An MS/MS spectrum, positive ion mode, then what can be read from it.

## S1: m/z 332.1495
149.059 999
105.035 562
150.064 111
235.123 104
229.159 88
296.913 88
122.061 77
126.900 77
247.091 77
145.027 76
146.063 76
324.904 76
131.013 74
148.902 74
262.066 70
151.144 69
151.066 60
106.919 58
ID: Ion formula C18H22NO5+; adduct and structure open. RT 2.3 min.
Peak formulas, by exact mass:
m/z 105.035 C7H5O+
m/z 122.061 C7H8NO+
m/z 145.027 C9H5O2+
m/z 149.059 C9H9O2+
m/z 229.159 C16H21O+

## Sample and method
Sample origin: Porites
MS platform: maXis
Study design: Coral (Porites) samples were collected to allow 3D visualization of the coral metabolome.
Material: coral tissue
Study: 3D Coral Metabolomics
